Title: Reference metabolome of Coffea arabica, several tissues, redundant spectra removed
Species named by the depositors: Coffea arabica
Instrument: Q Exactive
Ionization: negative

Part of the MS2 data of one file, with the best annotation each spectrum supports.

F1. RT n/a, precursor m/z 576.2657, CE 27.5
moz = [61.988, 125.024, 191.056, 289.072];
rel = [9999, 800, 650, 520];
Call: Unassigned.

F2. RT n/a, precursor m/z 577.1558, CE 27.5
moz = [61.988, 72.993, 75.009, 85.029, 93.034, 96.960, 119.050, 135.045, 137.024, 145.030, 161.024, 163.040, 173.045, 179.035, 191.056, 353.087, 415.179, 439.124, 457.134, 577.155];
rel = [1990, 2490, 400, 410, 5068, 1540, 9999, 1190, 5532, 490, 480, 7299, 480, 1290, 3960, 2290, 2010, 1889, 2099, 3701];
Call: The ion is C27H29O14-. Confidence 1.00.
Peak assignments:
  m/z 577.155 precursor
  m/z 191.056 C7H11O6-
  m/z 179.035 C9H7O4-
  m/z 173.045 C7H9O5-
  m/z 163.040 C9H7O3-
  m/z 161.024 C9H5O3-
  m/z 145.030 C9H5O2-
  m/z 137.024 C7H5O3-
  m/z 135.045 C8H7O2-
  m/z 119.050 C8H7O-
  m/z 93.034 C6H5O-
  m/z 85.029 C4H5O2-
  m/z 75.009 C2H3O3-
  m/z 72.993 C2HO3-

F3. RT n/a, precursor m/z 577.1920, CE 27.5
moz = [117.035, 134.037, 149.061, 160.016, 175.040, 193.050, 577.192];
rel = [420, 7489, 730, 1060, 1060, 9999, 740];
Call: Likely formula C28H34O13 ([M-H]-, ion C28H33O13-). Confidence 0.99.
Peak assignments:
  m/z 577.192 precursor
  m/z 193.050 C10H9O4-
  m/z 175.040 C10H7O3-
  m/z 149.061 C9H9O2-
  m/z 134.037 C8H6O2-•
  m/z 117.035 C8H5O-

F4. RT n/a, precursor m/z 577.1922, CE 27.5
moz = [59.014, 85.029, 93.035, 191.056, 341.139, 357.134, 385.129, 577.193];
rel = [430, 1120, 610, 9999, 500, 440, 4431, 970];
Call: The ion is C28H33O13-. Confidence 0.98.
Peak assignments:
  m/z 577.193 precursor
  m/z 385.129 C21H21O7-
  m/z 341.139 C20H21O5-
  m/z 191.056 C7H11O6-
  m/z 93.035 C6H5O-
  m/z 85.029 C4H5O2-
  m/z 59.014 C2H3O2-

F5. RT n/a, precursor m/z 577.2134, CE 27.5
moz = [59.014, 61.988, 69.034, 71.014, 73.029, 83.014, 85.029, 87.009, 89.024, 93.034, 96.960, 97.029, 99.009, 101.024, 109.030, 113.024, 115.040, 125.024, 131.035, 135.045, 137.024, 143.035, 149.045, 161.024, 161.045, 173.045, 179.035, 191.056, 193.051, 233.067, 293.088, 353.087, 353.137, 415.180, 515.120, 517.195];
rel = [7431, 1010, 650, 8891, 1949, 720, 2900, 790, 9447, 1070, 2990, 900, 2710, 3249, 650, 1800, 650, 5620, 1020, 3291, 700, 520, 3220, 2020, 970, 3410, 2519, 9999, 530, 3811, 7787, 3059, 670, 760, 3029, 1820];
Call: The ion is C25H37O15-. Confidence 0.90.
Peak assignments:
  m/z 517.195 C23H33O13-
  m/z 353.087 C16H17O9-
  m/z 293.088 C11H17O9-
  m/z 233.067 C9H13O7-
  m/z 193.051 C10H9O4-
  m/z 191.056 C7H11O6-
  m/z 179.035 C9H7O4-
  m/z 173.045 C7H9O5-
  m/z 161.045 C6H9O5-
  m/z 161.024 C9H5O3-
  m/z 149.045 C5H9O5-
  m/z 143.035 C6H7O4-
  m/z 137.024 C7H5O3-
  m/z 135.045 C8H7O2-
  m/z 131.035 C5H7O4-
  m/z 125.024 C6H5O3-
  m/z 115.040 C5H7O3-
  m/z 113.024 C5H5O3-
  m/z 109.030 C6H5O2-
  m/z 101.024 C4H5O3-
  m/z 99.009 C4H3O3-
  m/z 97.029 C5H5O2-
  m/z 93.034 C6H5O-
  m/z 89.024 C3H5O3-
  m/z 87.009 C3H3O3-
  m/z 85.029 C4H5O2-
  m/z 83.014 C4H3O2-
  m/z 73.029 C3H5O2-
  m/z 71.014 C3H3O2-
  m/z 69.034 C4H5O-
  m/z 59.014 C2H3O2-

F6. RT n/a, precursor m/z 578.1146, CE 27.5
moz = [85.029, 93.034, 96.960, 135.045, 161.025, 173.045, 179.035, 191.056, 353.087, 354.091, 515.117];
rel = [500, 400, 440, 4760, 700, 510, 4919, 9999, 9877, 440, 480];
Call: Not annotated.

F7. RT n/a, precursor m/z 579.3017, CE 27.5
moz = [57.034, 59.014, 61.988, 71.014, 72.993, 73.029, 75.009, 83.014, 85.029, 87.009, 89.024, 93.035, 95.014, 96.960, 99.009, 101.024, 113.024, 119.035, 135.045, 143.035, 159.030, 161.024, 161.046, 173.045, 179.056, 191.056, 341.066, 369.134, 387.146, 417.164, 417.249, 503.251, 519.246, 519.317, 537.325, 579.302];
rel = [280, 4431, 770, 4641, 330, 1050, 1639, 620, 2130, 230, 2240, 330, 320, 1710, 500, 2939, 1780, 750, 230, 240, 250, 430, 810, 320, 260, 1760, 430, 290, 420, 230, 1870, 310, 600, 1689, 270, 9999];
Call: The ion is C27H47O13-. Confidence 1.00.
Peak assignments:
  m/z 579.302 precursor
  m/z 519.246 C24H39O12-
  m/z 503.251 C24H39O11-
  m/z 417.249 C21H37O8-
  m/z 191.056 C7H11O6-
  m/z 179.056 C6H11O6-
  m/z 173.045 C7H9O5-
  m/z 161.046 C6H9O5-
  m/z 161.024 C9H5O3-
  m/z 159.030 C6H7O5-
  m/z 143.035 C6H7O4-
  m/z 135.045 C8H7O2-
  m/z 119.035 C4H7O4-
  m/z 113.024 C5H5O3-
  m/z 101.024 C4H5O3-
  m/z 99.009 C4H3O3-
  m/z 95.014 C5H3O2-
  m/z 93.035 C6H5O-
  m/z 89.024 C3H5O3-
  m/z 87.009 C3H3O3-
  m/z 85.029 C4H5O2-
  m/z 83.014 C4H3O2-
  m/z 75.009 C2H3O3-
  m/z 73.029 C3H5O2-
  m/z 72.993 C2HO3-
  m/z 71.014 C3H3O2-
  m/z 59.014 C2H3O2-
  m/z 57.034 C3H5O-

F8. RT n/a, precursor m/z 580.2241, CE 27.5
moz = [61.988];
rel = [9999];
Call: Formula only (level 4): ion C24H38NO15-; adduct uncertain.
